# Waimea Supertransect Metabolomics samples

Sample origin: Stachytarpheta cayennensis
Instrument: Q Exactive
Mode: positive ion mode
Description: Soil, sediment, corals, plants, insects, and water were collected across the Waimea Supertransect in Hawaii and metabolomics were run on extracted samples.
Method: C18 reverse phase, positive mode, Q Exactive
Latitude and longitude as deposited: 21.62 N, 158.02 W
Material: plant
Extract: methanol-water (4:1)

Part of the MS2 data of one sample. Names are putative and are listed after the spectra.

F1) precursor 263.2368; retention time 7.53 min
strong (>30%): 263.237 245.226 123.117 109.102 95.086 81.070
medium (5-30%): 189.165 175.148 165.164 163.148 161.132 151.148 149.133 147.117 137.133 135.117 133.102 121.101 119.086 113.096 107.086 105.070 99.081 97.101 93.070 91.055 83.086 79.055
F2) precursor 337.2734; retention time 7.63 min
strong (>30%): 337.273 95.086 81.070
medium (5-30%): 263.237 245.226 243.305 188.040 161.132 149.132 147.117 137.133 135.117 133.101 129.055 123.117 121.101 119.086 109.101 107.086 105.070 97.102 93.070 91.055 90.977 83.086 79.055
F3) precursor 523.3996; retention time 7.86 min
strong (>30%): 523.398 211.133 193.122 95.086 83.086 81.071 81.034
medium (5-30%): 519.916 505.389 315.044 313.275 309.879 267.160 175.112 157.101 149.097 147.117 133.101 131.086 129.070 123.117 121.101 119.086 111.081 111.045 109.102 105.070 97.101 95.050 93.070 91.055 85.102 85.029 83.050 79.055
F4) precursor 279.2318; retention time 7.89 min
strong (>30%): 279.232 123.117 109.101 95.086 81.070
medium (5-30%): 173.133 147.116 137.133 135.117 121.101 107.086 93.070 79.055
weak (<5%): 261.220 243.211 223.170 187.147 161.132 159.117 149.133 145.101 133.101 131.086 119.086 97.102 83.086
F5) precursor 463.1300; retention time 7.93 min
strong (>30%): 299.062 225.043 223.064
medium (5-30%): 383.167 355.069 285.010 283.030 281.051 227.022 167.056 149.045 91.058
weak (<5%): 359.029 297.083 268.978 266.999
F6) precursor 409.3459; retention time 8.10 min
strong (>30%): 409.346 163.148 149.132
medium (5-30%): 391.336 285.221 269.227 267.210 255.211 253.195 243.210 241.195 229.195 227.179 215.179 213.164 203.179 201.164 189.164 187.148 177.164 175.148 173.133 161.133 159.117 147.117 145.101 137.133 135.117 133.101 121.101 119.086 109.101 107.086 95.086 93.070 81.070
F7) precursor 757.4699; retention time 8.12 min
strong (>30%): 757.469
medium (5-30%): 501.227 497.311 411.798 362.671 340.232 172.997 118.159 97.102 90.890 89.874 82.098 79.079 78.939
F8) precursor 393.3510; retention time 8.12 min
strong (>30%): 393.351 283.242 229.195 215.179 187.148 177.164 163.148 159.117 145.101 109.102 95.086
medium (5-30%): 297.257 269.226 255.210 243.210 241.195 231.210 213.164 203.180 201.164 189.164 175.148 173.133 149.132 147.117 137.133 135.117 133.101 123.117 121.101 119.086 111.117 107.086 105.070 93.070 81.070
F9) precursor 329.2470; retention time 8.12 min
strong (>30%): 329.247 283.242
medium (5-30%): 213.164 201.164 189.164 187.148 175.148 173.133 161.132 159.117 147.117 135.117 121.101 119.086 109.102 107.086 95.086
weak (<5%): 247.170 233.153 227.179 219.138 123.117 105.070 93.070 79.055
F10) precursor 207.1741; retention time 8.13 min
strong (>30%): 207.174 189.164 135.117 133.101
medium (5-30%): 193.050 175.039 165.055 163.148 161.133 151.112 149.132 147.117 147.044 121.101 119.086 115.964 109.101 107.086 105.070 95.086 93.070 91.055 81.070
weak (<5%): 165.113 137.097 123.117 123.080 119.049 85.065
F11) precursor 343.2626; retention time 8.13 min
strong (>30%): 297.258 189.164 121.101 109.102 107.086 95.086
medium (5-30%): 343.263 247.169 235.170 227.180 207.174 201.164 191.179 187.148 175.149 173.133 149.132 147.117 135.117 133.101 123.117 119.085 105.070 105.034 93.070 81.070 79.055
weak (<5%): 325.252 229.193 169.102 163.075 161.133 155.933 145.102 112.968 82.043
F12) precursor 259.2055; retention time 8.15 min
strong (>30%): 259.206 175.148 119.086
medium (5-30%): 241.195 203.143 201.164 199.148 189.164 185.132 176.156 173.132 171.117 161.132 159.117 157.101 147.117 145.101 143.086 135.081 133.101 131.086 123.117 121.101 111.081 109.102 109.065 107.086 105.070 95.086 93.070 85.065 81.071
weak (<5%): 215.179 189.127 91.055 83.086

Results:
F1 (263.2368): Ion formula C18H31O+; adduct and structure open. Class: Fatty Acyls.
Fragment ions: m/z 79.055 C6H7+ | m/z 81.070 C6H9+ | m/z 83.086 C6H11+ | m/z 91.055 C7H7+ | m/z 93.070 C7H9+ | m/z 95.086 C7H11+ | m/z 97.101 C7H13+ | m/z 99.081 C6H11O+ | m/z 105.070 C8H9+ | m/z 107.086 C8H11+ | m/z 109.102 C8H13+ | m/z 113.096 C7H13O+ | m/z 119.086 C9H11+ | m/z 121.101 C9H13+ | m/z 123.117 C9H15+ | m/z 133.102 C10H13+ | m/z 135.117 C10H15+ | m/z 137.133 C10H17+ | m/z 147.117 C11H15+ | m/z 149.133 C11H17+ | m/z 151.148 C11H19+ | m/z 161.132 C12H17+ | m/z 163.148 C12H19+ | m/z 165.164 C12H21+ loss of C6H10O | m/z 175.148 C13H19+ loss of C5H12O | m/z 189.165 C14H21+ loss of C4H10O | m/z 245.226 C18H29+ loss of H2O | m/z 263.237 C18H31O+ (precursor)
F2 (337.2734): Ion formula C21H37O3+; adduct and structure open.
Fragment ions: m/z 79.055 C6H7+ | m/z 81.070 C6H9+ | m/z 83.086 C6H11+ | m/z 91.055 C7H7+ | m/z 93.070 C7H9+ | m/z 95.086 C7H11+ | m/z 97.102 C7H13+ | m/z 105.070 C8H9+ | m/z 107.086 C8H11+ | m/z 109.101 C8H13+ | m/z 119.086 C9H11+ | m/z 121.101 C9H13+ | m/z 123.117 C9H15+ | m/z 129.055 C6H9O3+ | m/z 133.101 C10H13+ | m/z 135.117 C10H15+ | m/z 137.133 C10H17+ | m/z 147.117 C11H15+ | m/z 149.132 C11H17+ | m/z 161.132 C12H17+ | m/z 245.226 C18H29+ loss of C3H8O3 | m/z 263.237 C18H31O+ loss of C3H6O2 | m/z 337.273 C21H37O3+ (precursor)
F3 (523.3996): Ion formula C31H55O6+; adduct and structure open.
Fragment ions: m/z 79.055 C6H7+ | m/z 81.034 C5H5O+ | m/z 81.071 C6H9+ | m/z 83.050 C5H7O+ | m/z 83.086 C6H11+ | m/z 85.029 C4H5O2+ | m/z 85.102 C6H13+ | m/z 91.055 C7H7+ | m/z 93.070 C7H9+ | m/z 95.050 C6H7O+ | m/z 95.086 C7H11+ | m/z 97.101 C7H13+ | m/z 105.070 C8H9+ | m/z 109.102 C8H13+ | m/z 111.045 C6H7O2+ | m/z 111.081 C7H11O+ | m/z 119.086 C9H11+ | m/z 121.101 C9H13+ | m/z 123.117 C9H15+ | m/z 129.070 C10H9+ | m/z 131.086 C10H11+ | m/z 133.101 C10H13+ | m/z 147.117 C11H15+ | m/z 149.097 C10H13O+ | m/z 157.101 C12H13+ | m/z 175.112 C12H15O+ | m/z 193.122 C12H17O2+ | m/z 211.133 C12H19O3+ | m/z 267.160 C15H23O4+ | m/z 313.275 C19H37O3+ | m/z 505.389 C31H53O5+ loss of H2O | m/z 523.398 C31H55O6+ (precursor)
F4 (279.2318): [M+H]+ of FA 18:3, C18H30O2; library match, given at the level the spectrum supports. Class: fatty acid.
Fragment ions: m/z 79.055 C6H7+ | m/z 81.070 C6H9+ | m/z 83.086 C6H11+ | m/z 93.070 C7H9+ | m/z 95.086 C7H11+ | m/z 97.102 C7H13+ | m/z 107.086 C8H11+ | m/z 109.101 C8H13+ | m/z 119.086 C9H11+ | m/z 121.101 C9H13+ | m/z 123.117 C9H15+ | m/z 131.086 C10H11+ | m/z 133.101 C10H13+ | m/z 135.117 C10H15+ | m/z 137.133 C10H17+ | m/z 145.101 C11H13+ | m/z 147.116 C11H15+ | m/z 149.133 C11H17+ | m/z 161.132 C12H17+ | m/z 223.170 C14H23O2+ loss of C4H8 | m/z 243.211 C18H27+ loss of 2 H2O | m/z 279.232 C18H31O2+ (precursor)
F5 (463.1300): [M+H-2H2O]+ of C23H25F3N2O5S; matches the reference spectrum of CC1CN(c2ccc(OC(F)(F)F)cc2)CC(C)N1S(=O)(=O)c1cccc2c1CC(C(=O)O)C2.
Fragment ions: m/z 91.058 C4H11S+ | m/z 227.022 C10H7F2NOS+• | m/z 281.051 C16H11NO2S+• | m/z 283.030 C15H9NO3S+• | m/z 297.083 C20H10FN2+ | m/z 299.062 C16H13NO3S+• | m/z 355.069 C19H10F3N2O2+ | m/z 359.029 C17H9F2N2O3S+
F6 (409.3459): Ion formula C29H45O+; adduct and structure open.
Fragment ions: m/z 81.070 C6H9+ | m/z 93.070 C7H9+ | m/z 95.086 C7H11+ | m/z 107.086 C8H11+ | m/z 109.101 C8H13+ | m/z 119.086 C9H11+ | m/z 121.101 C9H13+ | m/z 133.101 C10H13+ | m/z 135.117 C10H15+ | m/z 137.133 C10H17+ | m/z 145.101 C11H13+ | m/z 147.117 C11H15+ | m/z 149.132 C11H17+ | m/z 159.117 C12H15+ | m/z 161.133 C12H17+ | m/z 163.148 C12H19+ | m/z 173.133 C13H17+ | m/z 175.148 C13H19+ | m/z 177.164 C13H21+ | m/z 187.148 C14H19+ | m/z 189.164 C14H21+ | m/z 201.164 C15H21+ | m/z 203.179 C15H23+ | m/z 213.164 C16H21+ | m/z 215.179 C16H23+ | m/z 227.179 C17H23+ | m/z 229.195 C17H25+ | m/z 241.195 C18H25+ | m/z 243.210 C18H27+ | m/z 253.195 C19H25+ | m/z 255.211 C19H27+ | m/z 267.210 C20H27+ | m/z 269.227 C20H29+ | m/z 285.221 C20H29O+ | m/z 391.336 C29H43+ loss of H2O | m/z 409.346 C29H45O+ (precursor)
F7 (757.4699): No confident match or formula.
F8 (393.3510): Ion formula C29H45+; adduct and structure open.
Fragment ions: m/z 81.070 C6H9+ | m/z 93.070 C7H9+ | m/z 95.086 C7H11+ | m/z 105.070 C8H9+ | m/z 107.086 C8H11+ | m/z 109.102 C8H13+ | m/z 111.117 C8H15+ | m/z 119.086 C9H11+ | m/z 121.101 C9H13+ | m/z 123.117 C9H15+ | m/z 133.101 C10H13+ | m/z 135.117 C10H15+ | m/z 137.133 C10H17+ | m/z 145.101 C11H13+ | m/z 147.117 C11H15+ | m/z 149.132 C11H17+ | m/z 159.117 C12H15+ | m/z 163.148 C12H19+ | m/z 173.133 C13H17+ | m/z 175.148 C13H19+ | m/z 177.164 C13H21+ | m/z 187.148 C14H19+ | m/z 189.164 C14H21+ | m/z 201.164 C15H21+ | m/z 203.180 C15H23+ | m/z 213.164 C16H21+ | m/z 215.179 C16H23+ | m/z 229.195 C17H25+ | m/z 231.210 C17H27+ | m/z 241.195 C18H25+ | m/z 255.210 C19H27+ | m/z 269.226 C20H29+ | m/z 283.242 C21H31+ | m/z 297.257 C22H33+ loss of C7H12 | m/z 393.351 C29H45+ (precursor)
F9 (329.2470): Ion formula C22H33O2+; adduct and structure open.
Fragment ions: m/z 93.070 C7H9+ | m/z 95.086 C7H11+ | m/z 107.086 C8H11+ | m/z 109.102 C8H13+ | m/z 119.086 C9H11+ | m/z 121.101 C9H13+ | m/z 135.117 C10H15+ | m/z 147.117 C11H15+ | m/z 159.117 C12H15+ | m/z 161.132 C12H17+ | m/z 173.133 C13H17+ | m/z 175.148 C13H19+ | m/z 187.148 C14H19+ | m/z 189.164 C14H21+ | m/z 201.164 C15H21+ | m/z 213.164 C16H21+ | m/z 227.179 C17H23+ | m/z 283.242 C21H31+ loss of CH2O2 | m/z 329.247 C22H33O2+ (precursor)
F10 (207.1741): Ion formula C14H23O+; adduct and structure open.
Fragment ions: m/z 81.070 C6H9+ | m/z 91.055 C7H7+ | m/z 93.070 C7H9+ | m/z 95.086 C7H11+ | m/z 105.070 C8H9+ | m/z 107.086 C8H11+ | m/z 109.101 C8H13+ loss of C6H10O | m/z 119.086 C9H11+ loss of C5H12O | m/z 121.101 C9H13+ loss of C5H10O | m/z 123.080 C8H11O+ loss of C6H12 | m/z 123.117 C9H15+ loss of C5H8O | m/z 133.101 C10H13+ loss of C4H10O | m/z 135.117 C10H15+ loss of C4H8O | m/z 137.097 C9H13O+ loss of C5H10 | m/z 147.117 C11H15+ loss of C3H8O | m/z 149.132 C11H17+ loss of C3H6O | m/z 151.112 C10H15O+ loss of C4H8 | m/z 161.133 C12H17+ loss of C2H6O | m/z 163.148 C12H19+ loss of C2H4O | m/z 189.164 C14H21+ loss of H2O | m/z 207.174 C14H23O+ (precursor)
F11 (343.2626): Ion formula C23H35O2+; adduct and structure open. Class: Prenol lipids.
Fragment ions: m/z 79.055 C6H7+ | m/z 81.070 C6H9+ | m/z 93.070 C7H9+ | m/z 95.086 C7H11+ | m/z 105.034 C7H5O+ | m/z 105.070 C8H9+ | m/z 107.086 C8H11+ | m/z 109.102 C8H13+ | m/z 119.085 C9H11+ | m/z 121.101 C9H13+ | m/z 123.117 C9H15+ | m/z 133.101 C10H13+ | m/z 135.117 C10H15+ | m/z 147.117 C11H15+ | m/z 149.132 C11H17+ | m/z 161.133 C12H17+ | m/z 173.133 C13H17+ | m/z 175.149 C13H19+ | m/z 187.148 C14H19+ | m/z 189.164 C14H21+ | m/z 191.179 C14H23+ | m/z 201.164 C15H21+ | m/z 207.174 C14H23O+ | m/z 227.180 C17H23+ | m/z 235.170 C15H23O2+ | m/z 247.169 C16H23O2+ loss of C7H12 | m/z 297.258 C22H33+ loss of CH2O2 | m/z 325.252 C23H33O+ loss of H2O | m/z 343.263 C23H35O2+ (precursor)
F12 (259.2055): Ion formula C18H27O+; adduct and structure open. Class: Prenol lipids.
Fragment ions: m/z 81.071 C6H9+ | m/z 83.086 C6H11+ | m/z 85.065 C5H9O+ | m/z 91.055 C7H7+ | m/z 93.070 C7H9+ | m/z 95.086 C7H11+ | m/z 105.070 C8H9+ | m/z 107.086 C8H11+ | m/z 109.065 C7H9O+ | m/z 109.102 C8H13+ | m/z 111.081 C7H11O+ | m/z 119.086 C9H11+ | m/z 121.101 C9H13+ | m/z 123.117 C9H15+ | m/z 131.086 C10H11+ | m/z 133.101 C10H13+ | m/z 135.081 C9H11O+ | m/z 143.086 C11H11+ | m/z 145.101 C11H13+ | m/z 147.117 C11H15+ | m/z 157.101 C12H13+ | m/z 159.117 C12H15+ | m/z 161.132 C12H17+ loss of C6H10O | m/z 171.117 C13H15+ loss of C5H12O | m/z 173.132 C13H17+ loss of C5H10O | m/z 175.148 C13H19+ loss of C5H8O | m/z 185.132 C14H17+ loss of C4H10O | m/z 189.127 C13H17O+ loss of C5H10 | m/z 189.164 C14H21+ loss of C4H6O | m/z 199.148 C15H19+ loss of C3H8O | m/z 201.164 C15H21+ loss of C3H6O | m/z 203.143 C14H19O+ loss of C4H8 | m/z 215.179 C16H23+ loss of C2H4O | m/z 241.195 C18H25+ loss of H2O | m/z 259.206 C18H27O+ (precursor)
